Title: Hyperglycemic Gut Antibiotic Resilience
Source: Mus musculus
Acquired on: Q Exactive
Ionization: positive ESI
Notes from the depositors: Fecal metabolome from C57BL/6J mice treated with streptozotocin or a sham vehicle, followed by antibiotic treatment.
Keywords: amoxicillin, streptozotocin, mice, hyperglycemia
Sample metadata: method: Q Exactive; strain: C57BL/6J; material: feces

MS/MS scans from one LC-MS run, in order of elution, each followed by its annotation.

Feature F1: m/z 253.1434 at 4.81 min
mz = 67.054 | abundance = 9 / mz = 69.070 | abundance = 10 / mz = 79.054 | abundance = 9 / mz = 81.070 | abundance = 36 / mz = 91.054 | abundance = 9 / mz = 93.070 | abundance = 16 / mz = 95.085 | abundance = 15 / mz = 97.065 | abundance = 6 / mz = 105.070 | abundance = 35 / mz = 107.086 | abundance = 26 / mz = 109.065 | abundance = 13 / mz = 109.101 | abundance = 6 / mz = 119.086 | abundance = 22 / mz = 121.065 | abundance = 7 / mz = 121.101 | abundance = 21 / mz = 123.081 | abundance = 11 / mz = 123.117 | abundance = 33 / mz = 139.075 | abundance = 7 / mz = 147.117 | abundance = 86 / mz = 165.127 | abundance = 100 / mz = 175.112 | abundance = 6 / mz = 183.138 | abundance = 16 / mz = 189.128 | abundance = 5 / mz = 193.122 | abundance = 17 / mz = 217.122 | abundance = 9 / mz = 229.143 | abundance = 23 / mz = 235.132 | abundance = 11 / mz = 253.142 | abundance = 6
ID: Ion formula C14H21O4+; adduct and structure open. Estimated probability 0.99.
Peaks: 253.142 C14H21O4+ precursor; 235.132 C14H19O3+ (H2O lost); 217.122 C14H17O2+ (2 H2O lost); 193.122 C12H17O2+ (C2H4O2 lost); 189.128 C13H17O+ (CH2O2 + H2O lost); 183.138 C11H19O2+ (C3H2O2 lost); 175.112 C12H15O+ (C2H6O3 lost); 165.127 C11H17O+ (C3H4O3 lost); 147.117 C11H15+ (C3H6O4 lost); 139.075 C8H11O2+ (C6H10O2 lost); 123.117 C9H15+ (C5H6O4 lost); 123.081 C8H11O+ (C6H10O3 lost); 121.101 C9H13+ (C5H8O4 lost); 121.065 C8H9O+ (C6H12O3 lost); 119.086 C9H11+ (C5H10O4 lost); 109.101 C8H13+ (C6H8O4 lost); 109.065 C7H9O+ (C7H12O3 lost); 107.086 C8H11+ (C6H10O4 lost); 105.070 C8H9+ (C6H12O4 lost); 97.065 C6H9O+ (C8H12O3 lost); 95.085 C7H11+ (C7H10O4 lost); 93.070 C7H9+ (C7H12O4 lost); 91.054 C7H7+ (C7H14O4 lost); 81.070 C6H9+ (C8H12O4 lost); 79.054 C6H7+ (C8H14O4 lost); 69.070 C5H9+ (C9H12O4 lost); 67.054 C5H7+ (C9H14O4 lost)

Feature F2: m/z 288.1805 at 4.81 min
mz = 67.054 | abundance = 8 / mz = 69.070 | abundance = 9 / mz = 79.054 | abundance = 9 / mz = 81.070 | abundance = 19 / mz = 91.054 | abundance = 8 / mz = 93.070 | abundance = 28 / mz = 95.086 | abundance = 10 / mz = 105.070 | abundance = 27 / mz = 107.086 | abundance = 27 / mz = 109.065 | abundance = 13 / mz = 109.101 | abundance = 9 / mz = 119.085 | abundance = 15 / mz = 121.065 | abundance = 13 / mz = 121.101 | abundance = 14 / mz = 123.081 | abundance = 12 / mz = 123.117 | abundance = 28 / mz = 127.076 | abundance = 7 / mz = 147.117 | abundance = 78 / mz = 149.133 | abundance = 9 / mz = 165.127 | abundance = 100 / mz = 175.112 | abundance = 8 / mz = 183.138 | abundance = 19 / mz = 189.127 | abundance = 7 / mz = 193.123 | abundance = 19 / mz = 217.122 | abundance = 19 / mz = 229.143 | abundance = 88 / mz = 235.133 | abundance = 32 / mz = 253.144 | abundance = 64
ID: Likely formula C14H22O5 ([M+NH4]+, ion C14H26NO5+). Estimated probability 0.99.
Peaks: 253.144 C14H21O4+ (H2O + NH3 lost); 235.133 C14H19O3+ (2 H2O + NH3 lost); 229.143 C12H21O4+ (C2H5NO lost); 217.122 C14H17O2+ (H9NO3 lost); 193.123 C12H17O2+ (C2H9NO3 lost); 189.127 C13H17O+ (CH9NO4 lost); 183.138 C11H19O2+ (C3H7NO3 lost); 175.112 C12H15O+ (C2H11NO4 lost); 165.127 C11H17O+ (C3H9NO4 lost); 149.133 C11H17+ (C3H9NO5 lost); 147.117 C11H15+ (C3H11NO5 lost); 127.076 C7H11O2+ (C7H15NO3 lost); 123.117 C9H15+ (C5H11NO5 lost); 123.081 C8H11O+ (C6H15NO4 lost); 121.101 C9H13+ (C5H13NO5 lost); 121.065 C8H9O+ (C6H17NO4 lost); 119.085 C9H11+ (C5H15NO5 lost); 109.101 C8H13+ (C6H13NO5 lost); 109.065 C7H9O+ (C7H17NO4 lost); 107.086 C8H11+ (C6H15NO5 lost); 105.070 C8H9+ (C6H17NO5 lost); 95.086 C7H11+ (C7H15NO5 lost); 93.070 C7H9+ (C7H17NO5 lost); 91.054 C7H7+ (C7H19NO5 lost); 81.070 C6H9+; 79.054 C6H7+; 69.070 C5H9+; 67.054 C5H7+

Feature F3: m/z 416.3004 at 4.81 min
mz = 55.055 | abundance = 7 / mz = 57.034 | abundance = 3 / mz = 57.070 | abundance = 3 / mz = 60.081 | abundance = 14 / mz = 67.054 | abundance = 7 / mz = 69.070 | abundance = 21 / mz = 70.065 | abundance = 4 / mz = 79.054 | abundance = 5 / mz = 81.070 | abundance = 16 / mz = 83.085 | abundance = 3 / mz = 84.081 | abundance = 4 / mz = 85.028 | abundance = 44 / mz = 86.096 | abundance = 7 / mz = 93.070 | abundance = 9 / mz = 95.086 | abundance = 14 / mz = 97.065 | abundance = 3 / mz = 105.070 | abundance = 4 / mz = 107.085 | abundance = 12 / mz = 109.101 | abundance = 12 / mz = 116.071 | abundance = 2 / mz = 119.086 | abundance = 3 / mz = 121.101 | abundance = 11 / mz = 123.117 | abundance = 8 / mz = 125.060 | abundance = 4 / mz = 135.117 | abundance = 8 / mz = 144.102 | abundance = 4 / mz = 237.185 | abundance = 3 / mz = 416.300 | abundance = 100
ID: acylcarnitine; CAR 15:1;O2; C22H41NO6; [M+H]+.
Peaks: 416.300 C22H42NO6+ precursor; 237.185 C15H25O2+ (C7H17NO4 lost); 144.102 C7H14NO2+; 135.117 C10H15+; 125.060 C7H9O2+; 123.117 C9H15+; 121.101 C9H13+; 119.086 C9H11+; 116.071 C5H10NO2+; 109.101 C8H13+; 107.085 C8H11+; 105.070 C8H9+; 97.065 C6H9O+; 95.086 C7H11+; 93.070 C7H9+; 86.096 C5H12N+; 85.028 C4H5O2+; 84.081 C5H10N+; 83.085 C6H11+; 81.070 C6H9+; 79.054 C6H7+; 70.065 C4H8N+; 69.070 C5H9+; 67.054 C5H7+; 60.081 C3H10N+; 57.070 C4H9+; 57.034 C3H5O+; 55.055 C4H7+

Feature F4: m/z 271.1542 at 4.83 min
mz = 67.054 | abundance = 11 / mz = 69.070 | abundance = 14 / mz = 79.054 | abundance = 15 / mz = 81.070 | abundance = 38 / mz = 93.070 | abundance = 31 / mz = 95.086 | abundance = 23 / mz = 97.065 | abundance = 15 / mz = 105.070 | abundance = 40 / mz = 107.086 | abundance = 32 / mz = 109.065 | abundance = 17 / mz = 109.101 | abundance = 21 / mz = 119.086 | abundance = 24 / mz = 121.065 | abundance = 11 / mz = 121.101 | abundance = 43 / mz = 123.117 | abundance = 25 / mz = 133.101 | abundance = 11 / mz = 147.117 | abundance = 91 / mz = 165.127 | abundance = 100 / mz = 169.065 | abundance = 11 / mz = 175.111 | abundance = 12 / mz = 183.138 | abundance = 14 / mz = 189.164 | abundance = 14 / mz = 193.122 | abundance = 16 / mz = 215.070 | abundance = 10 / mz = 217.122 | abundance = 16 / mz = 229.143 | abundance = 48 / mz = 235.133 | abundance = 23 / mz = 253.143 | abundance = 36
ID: Ion formula C14H23O5+; adduct and structure open. Estimated probability 0.99.
Peaks: 253.143 C14H21O4+ (H2O lost); 235.133 C14H19O3+ (2 H2O lost); 229.143 C12H21O4+ (C2H2O lost); 217.122 C14H17O2+ (3 H2O lost); 193.122 C12H17O2+ (C2H6O3 lost); 183.138 C11H19O2+ (C3H4O3 lost); 175.111 C12H15O+ (C2H8O4 lost); 169.065 C12H9O+ (C2H14O4 lost); 165.127 C11H17O+ (C3H6O4 lost); 147.117 C11H15+ (C3H8O5 lost); 133.101 C10H13+ (C4H10O5 lost); 123.117 C9H15+ (C5H8O5 lost); 121.101 C9H13+ (C5H10O5 lost); 121.065 C8H9O+ (C6H14O4 lost); 119.086 C9H11+ (C5H12O5 lost); 109.101 C8H13+ (C6H10O5 lost); 109.065 C7H9O+ (C7H14O4 lost); 107.086 C8H11+ (C6H12O5 lost); 105.070 C8H9+ (C6H14O5 lost); 97.065 C6H9O+ (C8H14O4 lost); 95.086 C7H11+ (C7H12O5 lost); 93.070 C7H9+ (C7H14O5 lost); 81.070 C6H9+ (C8H14O5 lost); 79.054 C6H7+ (C8H16O5 lost); 69.070 C5H9+; 67.054 C5H7+

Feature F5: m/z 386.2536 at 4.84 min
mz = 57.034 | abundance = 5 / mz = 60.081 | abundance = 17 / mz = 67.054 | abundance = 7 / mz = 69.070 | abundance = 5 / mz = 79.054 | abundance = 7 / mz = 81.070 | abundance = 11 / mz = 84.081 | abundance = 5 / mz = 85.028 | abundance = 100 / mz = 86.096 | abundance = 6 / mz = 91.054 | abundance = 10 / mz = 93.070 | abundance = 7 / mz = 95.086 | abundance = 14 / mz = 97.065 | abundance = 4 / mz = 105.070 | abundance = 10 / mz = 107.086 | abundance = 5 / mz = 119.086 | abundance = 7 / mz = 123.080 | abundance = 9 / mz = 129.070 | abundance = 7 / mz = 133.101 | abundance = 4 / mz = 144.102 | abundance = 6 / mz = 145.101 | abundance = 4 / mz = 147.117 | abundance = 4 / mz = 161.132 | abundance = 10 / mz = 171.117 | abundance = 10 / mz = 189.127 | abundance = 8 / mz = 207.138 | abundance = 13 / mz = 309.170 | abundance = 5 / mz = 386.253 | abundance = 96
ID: [M+H]+ of CAR 13:2;O2, C20H35NO6 (rule-based lipid annotation).
Peaks: 386.253 C20H36NO6+ precursor; 309.170 C17H25O5+ (C3H11NO lost); 207.138 C13H19O2+ (C7H17NO4 lost); 189.127 C13H17O+ (C7H19NO5 lost); 171.117 C13H15+; 161.132 C12H17+; 147.117 C11H15+; 145.101 C11H13+; 144.102 C7H14NO2+; 133.101 C10H13+; 129.070 C10H9+; 123.080 C8H11O+; 119.086 C9H11+; 107.086 C8H11+; 105.070 C8H9+; 97.065 C6H9O+; 95.086 C7H11+; 93.070 C7H9+; 91.054 C7H7+; 86.096 C5H12N+; 85.028 C4H5O2+; 84.081 C5H10N+; 81.070 C6H9+; 79.054 C6H7+; 69.070 C5H9+; 67.054 C5H7+; 60.081 C3H10N+; 57.034 C3H5O+
